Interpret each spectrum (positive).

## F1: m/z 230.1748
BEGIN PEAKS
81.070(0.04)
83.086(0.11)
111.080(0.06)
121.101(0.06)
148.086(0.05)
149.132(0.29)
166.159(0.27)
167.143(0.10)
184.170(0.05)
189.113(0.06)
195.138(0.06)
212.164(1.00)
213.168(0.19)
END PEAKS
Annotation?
Likely formula C12H23NO3 ([M+H]+, ion C12H24NO3+). Class: Fatty Acyls. Estimated probability 0.96. RT 398 s.
Possible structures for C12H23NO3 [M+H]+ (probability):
- 12-amino-12-oxododecanoic acid, NC(=O)CCCCCCCCCCC(=O)O (in silico) (0.21)
- none of these (0.79)
Annotated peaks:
- m/z 212.164 C12H22NO2+ (H2O lost)
- m/z 195.138 C12H19O2+ (H2O + NH3 lost)
- m/z 184.170 C11H22NO+ (CH2O2 lost)
- m/z 167.143 C11H19O+ (CH5NO2 lost)
- m/z 166.159 C11H20N+ (CH2O2 + H2O lost)
- m/z 149.132 C11H17+ (CH7NO3 lost)
- m/z 121.101 C9H13+
- m/z 111.080 C7H11O+
- m/z 83.086 C6H11+
- m/z 81.070 C6H9+

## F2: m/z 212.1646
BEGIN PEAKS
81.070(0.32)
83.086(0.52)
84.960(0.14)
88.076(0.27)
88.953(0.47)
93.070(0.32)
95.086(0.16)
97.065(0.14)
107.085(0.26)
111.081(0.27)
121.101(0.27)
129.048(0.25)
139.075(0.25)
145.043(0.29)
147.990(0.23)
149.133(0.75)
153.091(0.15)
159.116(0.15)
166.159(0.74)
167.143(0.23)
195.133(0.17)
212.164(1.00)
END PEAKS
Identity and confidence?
The ion is C12H22NO2+. Estimated probability 1.00. RT 399 s.
Possible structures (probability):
- azacyclotridecane-2,13-dione, O=C1CCCCCCCCCCC(=O)N1 as [M+H]+ (0.16)
- 12-amino-12-oxododecanoic acid, NC(=O)CCCCCCCCCCC(=O)O as [M+H-H2O]+ (in silico) (0.09)
- none of these (0.75)
Annotated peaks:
- m/z 212.164 C12H22NO2+ (precursor)
- m/z 167.143 C11H19O+ (CH3NO lost)
- m/z 166.159 C11H20N+ (CH2O2 lost)
- m/z 159.116 C12H15+ (2 H2O + NH3 lost)
- m/z 153.091 C9H13O2+ (C3H9N lost)
- m/z 149.133 C11H17+ (CH5NO2 lost)
- m/z 139.075 C8H11O2+ (C4H11N lost)
- m/z 121.101 C9H13+ (C3H9NO2 lost)
- m/z 111.081 C7H11O+
- m/z 107.085 C8H11+
- m/z 97.065 C6H9O+
- m/z 95.086 C7H11+
- m/z 93.070 C7H9+
- m/z 88.076 C4H10NO+
- m/z 83.086 C6H11+
- m/z 81.070 C6H9+

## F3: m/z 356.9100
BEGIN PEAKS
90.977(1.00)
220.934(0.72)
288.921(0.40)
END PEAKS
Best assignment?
Not annotated. RT 400 s.

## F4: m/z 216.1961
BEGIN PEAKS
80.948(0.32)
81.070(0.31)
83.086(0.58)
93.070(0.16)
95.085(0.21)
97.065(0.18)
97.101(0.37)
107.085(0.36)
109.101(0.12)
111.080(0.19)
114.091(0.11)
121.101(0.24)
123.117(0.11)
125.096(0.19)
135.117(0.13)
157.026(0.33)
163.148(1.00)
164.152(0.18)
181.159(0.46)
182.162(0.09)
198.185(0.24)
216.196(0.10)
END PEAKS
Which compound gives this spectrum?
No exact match. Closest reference: 3-hydroxylauric acid, CCCCCCCCCC(O)CC(=O)O ([M+H]+ 217.1798), shifted by -0.9840 (+HN -O). 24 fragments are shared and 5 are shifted. That gives C12H25NO2 ([M+H]+). Likely change: O replaced by NH (such as acid to amide). The link is tentative. RT 405 s.
Annotated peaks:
- m/z 216.196 C12H26NO2+ (precursor)
- m/z 198.185 C12H24NO+ (H2O lost)
- m/z 181.159 C12H21O+ (H2O + NH3 lost)
- m/z 163.148 C12H19+ (2 H2O + NH3 lost)
- m/z 135.117 C10H15+ (C2H11NO2 lost)
- m/z 123.117 C9H15+ (C3H11NO2 lost)
- m/z 121.101 C9H13+ (C3H13NO2 lost)
- m/z 114.091 C6H12NO+
- m/z 111.080 C7H11O+
- m/z 109.101 C8H13+
- m/z 107.085 C8H11+
- m/z 97.101 C7H13+
- m/z 97.065 C6H9O+
- m/z 95.085 C7H11+
- m/z 93.070 C7H9+
- m/z 83.086 C6H11+
- m/z 81.070 C6H9+

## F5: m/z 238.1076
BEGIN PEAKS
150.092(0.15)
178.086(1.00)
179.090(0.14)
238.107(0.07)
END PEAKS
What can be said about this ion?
Likely formula C12H15NO4 ([M+H]+, ion C12H16NO4+). Estimated probability 0.91. RT 419 s.
Annotated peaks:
- m/z 238.107 C12H16NO4+ (precursor)
- m/z 178.086 C10H12NO2+ (C2H4O2 lost)
- m/z 150.092 C9H12NO+ (C3H4O3 lost)

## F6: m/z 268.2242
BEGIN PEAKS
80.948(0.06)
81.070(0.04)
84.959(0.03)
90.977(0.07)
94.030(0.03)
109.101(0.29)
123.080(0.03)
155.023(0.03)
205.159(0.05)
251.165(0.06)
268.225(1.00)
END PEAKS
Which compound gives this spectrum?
The ion is C14H31NNaO2+. This ion alone may not settle the call. Estimated probability 0.96. RT 427 s.
Annotated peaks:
- m/z 268.225 C14H31NNaO2+ (precursor)
- m/z 109.101 C8H13+
- m/z 81.070 C6H9+

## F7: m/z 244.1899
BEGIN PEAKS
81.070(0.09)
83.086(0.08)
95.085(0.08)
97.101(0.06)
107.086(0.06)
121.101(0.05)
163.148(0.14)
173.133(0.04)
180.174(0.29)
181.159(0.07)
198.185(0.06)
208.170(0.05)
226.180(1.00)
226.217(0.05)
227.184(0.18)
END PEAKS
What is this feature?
Likely formula C13H25NO3 ([M+H]+, ion C13H26NO3+). Class: Fatty Acyls. Estimated probability 0.97. RT 438 s.
Possible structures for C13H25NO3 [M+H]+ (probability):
- 13-amino-13-oxotridecanoic acid, NC(=O)CCCCCCCCCCCC(=O)O (in silico) (0.21)
- none of these (0.79)
Annotated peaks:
- m/z 226.180 C13H24NO2+ (H2O lost)
- m/z 208.170 C13H22NO+ (2 H2O lost)
- m/z 198.185 C12H24NO+ (CH2O2 lost)
- m/z 181.159 C12H21O+ (CH5NO2 lost)
- m/z 180.174 C12H22N+ (CH2O2 + H2O lost)
- m/z 173.133 C13H17+ (H9NO3 lost)
- m/z 163.148 C12H19+ (CH7NO3 lost)
- m/z 121.101 C9H13+
- m/z 107.086 C8H11+
- m/z 97.101 C7H13+
- m/z 95.085 C7H11+
- m/z 83.086 C6H11+
- m/z 81.070 C6H9+

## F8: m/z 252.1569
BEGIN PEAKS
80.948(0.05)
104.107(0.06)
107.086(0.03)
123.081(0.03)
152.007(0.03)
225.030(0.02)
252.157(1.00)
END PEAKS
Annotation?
Likely formula C12H23NO3 ([M+Na]+, ion C12H23NNaO3+). Class: Fatty Acyls. This ion alone may not settle the call. Estimated probability 0.92. RT 449 s.
Annotated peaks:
- m/z 252.157 C12H23NNaO3+ (precursor)
- m/z 123.081 C8H11O+
- m/z 107.086 C8H11+
- m/z 104.107 C5H14NO+

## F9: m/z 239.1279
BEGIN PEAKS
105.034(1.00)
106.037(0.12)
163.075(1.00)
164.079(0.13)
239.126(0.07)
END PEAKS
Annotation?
Likely formula C13H18O4 ([M+H]+, ion C13H19O4+). Estimated probability 0.95. RT 451 s.
Possible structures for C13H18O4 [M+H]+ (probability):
- 2-[2-(2-methoxyethoxy)ethoxy]-1-phenylethanone, COCCOCCOCC(=O)c1ccccc1 (0.14)
- 1-(2-hydroxypropoxy)propan-2-yl benzoate, CC(O)COCC(C)OC(=O)c1ccccc1 (0.09)
- none of these (0.77)
Annotated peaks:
- m/z 239.126 C13H19O4+ (precursor)
- m/z 163.075 C10H11O2+ (C3H8O2 lost)
- m/z 105.034 C7H5O+

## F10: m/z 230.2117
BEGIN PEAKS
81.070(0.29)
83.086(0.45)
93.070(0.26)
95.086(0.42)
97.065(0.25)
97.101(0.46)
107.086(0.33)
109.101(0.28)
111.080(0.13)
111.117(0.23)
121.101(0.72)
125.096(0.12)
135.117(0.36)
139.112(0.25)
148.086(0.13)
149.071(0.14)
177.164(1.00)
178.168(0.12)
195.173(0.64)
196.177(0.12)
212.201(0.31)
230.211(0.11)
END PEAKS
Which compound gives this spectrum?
Likely formula C13H27NO2 ([M+H]+, ion C13H28NO2+). Class: Fatty Acyls. Estimated probability 0.77. RT 454 s.
Possible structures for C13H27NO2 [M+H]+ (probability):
- NC(=O)CCCCCCCCCCCCO (in silico) (0.07)
- 13-amino-tridecanoic acid, NCCCCCCCCCCCCC(=O)O (0.05)
- 12-aminotridecanoic acid, CC(N)CCCCCCCCCCC(=O)O (0.05)
- none of these (0.83)
Annotated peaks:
- m/z 230.211 C13H28NO2+ (precursor)
- m/z 212.201 C13H26NO+ (H2O lost)
- m/z 195.173 C13H23O+ (H2O + NH3 lost)
- m/z 177.164 C13H21+ (2 H2O + NH3 lost)
- m/z 135.117 C10H15+ (C3H13NO2 lost)
- m/z 125.096 C8H13O+
- m/z 121.101 C9H13+
- m/z 111.117 C8H15+
- m/z 111.080 C7H11O+
- m/z 109.101 C8H13+
- m/z 107.086 C8H11+
- m/z 97.101 C7H13+
- m/z 97.065 C6H9O+
- m/z 95.086 C7H11+
- m/z 93.070 C7H9+
- m/z 83.086 C6H11+
- m/z 81.070 C6H9+

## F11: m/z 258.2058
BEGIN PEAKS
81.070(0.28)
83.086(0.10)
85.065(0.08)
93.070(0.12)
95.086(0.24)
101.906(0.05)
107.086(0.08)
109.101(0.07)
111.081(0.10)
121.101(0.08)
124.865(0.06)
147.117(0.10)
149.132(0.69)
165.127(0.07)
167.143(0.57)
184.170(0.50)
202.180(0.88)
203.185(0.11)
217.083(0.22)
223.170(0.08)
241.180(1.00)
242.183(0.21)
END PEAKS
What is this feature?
The ion is C14H28NO3+. Estimated probability 0.99. RT 456 s.
Annotated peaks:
- m/z 241.180 C14H25O3+ (NH3 lost)
- m/z 223.170 C14H23O2+ (H2O + NH3 lost)
- m/z 202.180 C11H24NO2+ (C3H4O lost)
- m/z 184.170 C11H22NO+ (C3H6O2 lost)
- m/z 167.143 C11H19O+ (C3H9NO2 lost)
- m/z 165.127 C11H17O+ (C3H11NO2 lost)
- m/z 149.132 C11H17+
- m/z 147.117 C11H15+
- m/z 121.101 C9H13+
- m/z 111.081 C7H11O+
- m/z 109.101 C8H13+
- m/z 107.086 C8H11+
- m/z 95.086 C7H11+
- m/z 93.070 C7H9+
- m/z 85.065 C5H9O+
- m/z 83.086 C6H11+
- m/z 81.070 C6H9+

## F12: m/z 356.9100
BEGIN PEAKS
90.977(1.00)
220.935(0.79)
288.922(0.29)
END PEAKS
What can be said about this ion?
Not annotated. RT 468 s.

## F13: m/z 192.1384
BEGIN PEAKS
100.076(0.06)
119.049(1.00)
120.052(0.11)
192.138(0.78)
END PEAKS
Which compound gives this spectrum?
The ion is C12H18NO+. Class: Benzene and substituted derivatives. Estimated probability 1.00. RT 470 s.
Annotated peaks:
- m/z 192.138 C12H18NO+ (precursor)
- m/z 119.049 C8H7O+ (C4H11N lost)
- m/z 100.076 C5H10NO+ (C7H8 lost)

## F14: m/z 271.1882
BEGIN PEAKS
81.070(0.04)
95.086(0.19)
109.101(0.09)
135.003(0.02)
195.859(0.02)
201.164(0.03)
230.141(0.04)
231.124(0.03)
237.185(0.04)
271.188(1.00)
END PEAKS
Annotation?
Likely formula C13H28O4 ([M+Na]+, ion C13H28NaO4+). Class: Organooxygen compounds. This ion alone may not settle the call. Estimated probability 0.92. RT 474 s.
Annotated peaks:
- m/z 271.188 C13H28NaO4+ (precursor)
- m/z 109.101 C8H13+
- m/z 95.086 C7H11+
- m/z 81.070 C6H9+

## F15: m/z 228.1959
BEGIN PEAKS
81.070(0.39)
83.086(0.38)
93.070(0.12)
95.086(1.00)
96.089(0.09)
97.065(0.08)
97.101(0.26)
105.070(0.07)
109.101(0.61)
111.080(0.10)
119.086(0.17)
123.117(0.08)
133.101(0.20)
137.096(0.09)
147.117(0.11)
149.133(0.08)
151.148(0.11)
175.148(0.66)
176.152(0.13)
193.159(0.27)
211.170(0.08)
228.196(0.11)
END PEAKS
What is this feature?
The ion is C13H26NO2+. Class: Fatty Acyls. Estimated probability 1.00. RT 484 s.
Annotated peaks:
- m/z 228.196 C13H26NO2+ (precursor)
- m/z 211.170 C13H23O2+ (NH3 lost)
- m/z 193.159 C13H21O+ (H2O + NH3 lost)
- m/z 175.148 C13H19+ (2 H2O + NH3 lost)
- m/z 151.148 C11H19+ (C2H7NO2 lost)
- m/z 149.133 C11H17+ (C2H9NO2 lost)
- m/z 147.117 C11H15+ (C2H11NO2 lost)
- m/z 133.101 C10H13+ (C3H13NO2 lost)
- m/z 123.117 C9H15+
- m/z 119.086 C9H11+
- m/z 111.080 C7H11O+
- m/z 109.101 C8H13+
- m/z 105.070 C8H9+
- m/z 97.101 C7H13+
- m/z 97.065 C6H9O+
- m/z 95.086 C7H11+
- m/z 93.070 C7H9+
- m/z 83.086 C6H11+
- m/z 81.070 C6H9+

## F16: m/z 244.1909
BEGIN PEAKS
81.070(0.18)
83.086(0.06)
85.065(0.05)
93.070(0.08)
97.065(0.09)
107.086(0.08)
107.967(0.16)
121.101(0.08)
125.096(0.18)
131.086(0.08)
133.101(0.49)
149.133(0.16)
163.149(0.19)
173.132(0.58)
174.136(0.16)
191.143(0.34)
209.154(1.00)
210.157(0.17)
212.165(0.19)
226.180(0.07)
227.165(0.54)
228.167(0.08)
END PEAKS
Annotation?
Likely formula C13H22O3 ([M+NH4]+, ion C13H26NO3+). Estimated probability 0.93. RT 491 s.
Possible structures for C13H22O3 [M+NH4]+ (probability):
- tridecane-2,7,12-trione, CC(=O)CCCCC(=O)CCCCC(C)=O (0.28)
- none of these (0.72)
Annotated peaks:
- m/z 227.165 C13H23O3+ (NH3 lost)
- m/z 226.180 C13H24NO2+ (H2O lost)
- m/z 212.165 C12H22NO2+ (CH4O lost)
- m/z 209.154 C13H21O2+ (H2O + NH3 lost)
- m/z 191.143 C13H19O+ (2 H2O + NH3 lost)
- m/z 173.132 C13H17+ (H9NO3 lost)
- m/z 163.149 C12H19+ (CH7NO3 lost)
- m/z 149.133 C11H17+ (C2H9NO3 lost)
- m/z 133.101 C10H13+
- m/z 131.086 C10H11+
- m/z 125.096 C8H13O+
- m/z 121.101 C9H13+
- m/z 107.086 C8H11+
- m/z 97.065 C6H9O+
- m/z 93.070 C7H9+
- m/z 85.065 C5H9O+
- m/z 83.086 C6H11+
- m/z 81.070 C6H9+

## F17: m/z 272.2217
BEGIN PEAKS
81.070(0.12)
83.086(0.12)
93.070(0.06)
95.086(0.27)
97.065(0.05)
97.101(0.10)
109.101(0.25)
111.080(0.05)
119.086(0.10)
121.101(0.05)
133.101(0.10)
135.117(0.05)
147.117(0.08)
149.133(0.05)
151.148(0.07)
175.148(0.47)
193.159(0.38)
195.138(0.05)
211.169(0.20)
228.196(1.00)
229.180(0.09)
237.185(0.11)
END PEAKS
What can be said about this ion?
The ion is C15H30NO3+. Estimated probability 0.99. RT 493 s.
Annotated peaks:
- m/z 237.185 C15H25O2+ (H2O + NH3 lost)
- m/z 229.180 C13H25O3+ (C2H5N lost)
- m/z 228.196 C13H26NO2+ (C2H4O lost)
- m/z 211.169 C13H23O2+ (C2H7NO lost)
- m/z 195.138 C12H19O2+ (C3H11NO lost)
- m/z 193.159 C13H21O+ (C2H9NO2 lost)
- m/z 175.148 C13H19+ (C2H11NO3 lost)
- m/z 151.148 C11H19+
- m/z 149.133 C11H17+
- m/z 147.117 C11H15+
- m/z 135.117 C10H15+
- m/z 133.101 C10H13+
- m/z 121.101 C9H13+
- m/z 119.086 C9H11+
- m/z 111.080 C7H11O+
- m/z 109.101 C8H13+
- m/z 97.101 C7H13+
- m/z 97.065 C6H9O+
- m/z 95.086 C7H11+
- m/z 93.070 C7H9+
- m/z 83.086 C6H11+
- m/z 81.070 C6H9+

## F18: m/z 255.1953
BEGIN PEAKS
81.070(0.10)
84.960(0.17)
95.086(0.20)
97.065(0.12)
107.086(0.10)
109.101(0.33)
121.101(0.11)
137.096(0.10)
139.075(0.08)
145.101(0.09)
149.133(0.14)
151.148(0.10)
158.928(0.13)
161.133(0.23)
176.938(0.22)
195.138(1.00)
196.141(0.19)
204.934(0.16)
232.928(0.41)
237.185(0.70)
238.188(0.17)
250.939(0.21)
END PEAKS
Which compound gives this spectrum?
The ion is C15H27O3+. Estimated probability 1.00. RT 497 s.
Possible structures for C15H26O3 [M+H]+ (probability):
- CC1CC(O)C2C1CC1C(O)CC2(C)OC1(C)C (0.14)
- none of these (0.86)
Annotated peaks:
- m/z 237.185 C15H25O2+ (H2O lost)
- m/z 195.138 C12H19O2+ (C3H8O lost)
- m/z 161.133 C12H17+ (C3H10O3 lost)
- m/z 151.148 C11H19+
- m/z 149.133 C11H17+
- m/z 139.075 C8H11O2+
- m/z 137.096 C9H13O+
- m/z 121.101 C9H13+
- m/z 109.101 C8H13+
- m/z 107.086 C8H11+
- m/z 97.065 C6H9O+
- m/z 95.086 C7H11+
- m/z 81.070 C6H9+

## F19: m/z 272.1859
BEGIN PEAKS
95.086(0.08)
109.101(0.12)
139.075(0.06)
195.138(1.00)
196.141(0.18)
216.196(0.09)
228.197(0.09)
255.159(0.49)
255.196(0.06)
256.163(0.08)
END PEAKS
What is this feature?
The ion is C14H26NO4+. Estimated probability 1.00. RT 504 s.
Annotated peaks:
- m/z 255.159 C14H23O4+ (NH3 lost)
- m/z 228.197 C13H26NO2+ (CO2 lost)
- m/z 216.196 C12H26NO2+ (C2O2 lost)
- m/z 195.138 C12H19O2+ (C2H7NO2 lost)
- m/z 139.075 C8H11O2+
- m/z 109.101 C8H13+
- m/z 95.086 C7H11+

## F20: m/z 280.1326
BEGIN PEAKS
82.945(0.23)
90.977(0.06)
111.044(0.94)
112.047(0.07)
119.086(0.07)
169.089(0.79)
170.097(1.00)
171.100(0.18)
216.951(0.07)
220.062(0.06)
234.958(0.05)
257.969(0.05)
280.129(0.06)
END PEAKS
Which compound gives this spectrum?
The ion is C18H18NO2+. Estimated probability 0.99. RT 509 s.
Annotated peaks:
- m/z 170.097 C12H12N+
- m/z 169.089 C12H11N+•
- m/z 119.086 C9H11+
- m/z 111.044 C6H7O2+

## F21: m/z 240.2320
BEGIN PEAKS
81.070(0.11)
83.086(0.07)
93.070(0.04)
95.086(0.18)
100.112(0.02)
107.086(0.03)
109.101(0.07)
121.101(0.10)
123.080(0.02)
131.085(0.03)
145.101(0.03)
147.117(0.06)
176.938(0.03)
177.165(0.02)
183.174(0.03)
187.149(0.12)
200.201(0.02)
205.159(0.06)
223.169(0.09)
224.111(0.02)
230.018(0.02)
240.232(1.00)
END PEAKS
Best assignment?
The ion is C15H30NO+. Estimated probability 0.99. RT 510 s.
Annotated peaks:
- m/z 240.232 C15H30NO+ (precursor)
- m/z 200.201 C12H26NO+ (C3H4 lost)
- m/z 183.174 C12H23O+ (C3H7N lost)
- m/z 177.165 C13H21+ (C2H9NO lost)
- m/z 123.080 C8H11O+
- m/z 121.101 C9H13+
- m/z 109.101 C8H13+
- m/z 107.086 C8H11+
- m/z 100.112 C6H14N+
- m/z 95.086 C7H11+
- m/z 93.070 C7H9+
- m/z 83.086 C6H11+
- m/z 81.070 C6H9+

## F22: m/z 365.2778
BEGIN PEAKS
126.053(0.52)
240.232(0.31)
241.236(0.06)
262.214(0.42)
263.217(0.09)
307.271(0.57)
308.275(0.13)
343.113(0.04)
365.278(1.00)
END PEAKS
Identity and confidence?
Lauramidopropyl betaine, CCCCCCCCCCCC(=O)NCCC[N+](C)(C)CC(=O)[O-] or a close isomer (C19H38N2O3, [M+Na]+). Class: Carboxylic acids and derivatives. Estimated probability 0.93. RT 510 s.
Possible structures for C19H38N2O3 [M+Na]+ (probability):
- Lauramidopropyl betaine, CCCCCCCCCCCC(=O)NCCC[N+](C)(C)CC(=O)[O-] (0.93)
- none of these (0.07)
Annotated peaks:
- m/z 365.278 C19H38N2NaO3+ (precursor)
- m/z 307.271 C17H36N2NaO+ (C2H2O2 lost)
- m/z 262.214 C15H29NNaO+
- m/z 240.232 C15H30NO+
- m/z 126.053 C4H9NNaO2+

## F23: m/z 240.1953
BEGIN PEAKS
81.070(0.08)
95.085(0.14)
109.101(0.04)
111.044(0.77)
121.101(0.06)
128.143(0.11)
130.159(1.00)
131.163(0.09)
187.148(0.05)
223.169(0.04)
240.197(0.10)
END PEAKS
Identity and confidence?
The ion is C14H26NO2+. Estimated probability 1.00. RT 516 s.
Annotated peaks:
- m/z 240.197 C14H26NO2+ (precursor)
- m/z 223.169 C14H23O2+ (NH3 lost)
- m/z 187.148 C14H19+ (2 H2O + NH3 lost)
- m/z 130.159 C8H20N+
- m/z 128.143 C8H18N+
- m/z 121.101 C9H13+
- m/z 111.044 C6H7O2+
- m/z 109.101 C8H13+
- m/z 95.085 C7H11+
- m/z 81.070 C6H9+

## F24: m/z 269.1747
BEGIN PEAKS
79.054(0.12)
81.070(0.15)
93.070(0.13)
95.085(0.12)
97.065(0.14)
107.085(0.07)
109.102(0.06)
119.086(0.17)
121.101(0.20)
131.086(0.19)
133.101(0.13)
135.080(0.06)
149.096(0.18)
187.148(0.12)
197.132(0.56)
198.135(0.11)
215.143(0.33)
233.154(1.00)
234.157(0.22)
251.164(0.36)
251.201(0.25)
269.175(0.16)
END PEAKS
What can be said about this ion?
The ion is C15H25O4+. Estimated probability 0.99. RT 520 s.
Annotated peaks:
- m/z 269.175 C15H25O4+ (precursor)
- m/z 251.164 C15H23O3+ (H2O lost)
- m/z 233.154 C15H21O2+ (2 H2O lost)
- m/z 215.143 C15H19O+ (3 H2O lost)
- m/z 197.132 C15H17+ (H8O4 lost)
- m/z 187.148 C14H19+ (CH6O4 lost)
- m/z 149.096 C10H13O+
- m/z 135.080 C9H11O+
- m/z 133.101 C10H13+
- m/z 131.086 C10H11+
- m/z 121.101 C9H13+
- m/z 119.086 C9H11+
- m/z 109.102 C8H13+
- m/z 107.085 C8H11+
- m/z 97.065 C6H9O+
- m/z 95.085 C7H11+
- m/z 93.070 C7H9+
- m/z 81.070 C6H9+
- m/z 79.054 C6H7+

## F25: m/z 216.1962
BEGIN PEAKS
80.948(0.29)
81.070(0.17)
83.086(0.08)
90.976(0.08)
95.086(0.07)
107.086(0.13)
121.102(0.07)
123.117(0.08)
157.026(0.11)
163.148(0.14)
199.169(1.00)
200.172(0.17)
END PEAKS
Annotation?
Likely formula C12H22O2 ([M+NH4]+, ion C12H26NO2+). Class: Organooxygen compounds. Estimated probability 0.91. RT 523 s.
Annotated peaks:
- m/z 199.169 C12H23O2+ (NH3 lost)
- m/z 163.148 C12H19+ (2 H2O + NH3 lost)
- m/z 123.117 C9H15+ (C3H11NO2 lost)
- m/z 121.102 C9H13+ (C3H13NO2 lost)
- m/z 107.086 C8H11+
- m/z 95.086 C7H11+
- m/z 83.086 C6H11+
- m/z 81.070 C6H9+

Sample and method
Mass spectrometer: Q Exactive
Study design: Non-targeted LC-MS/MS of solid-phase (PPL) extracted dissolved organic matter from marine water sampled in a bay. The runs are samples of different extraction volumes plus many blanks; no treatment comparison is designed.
Run type: blank
Method: positive mode
Project: Marine DOM Hawaii K-Bay Survey
MassIVE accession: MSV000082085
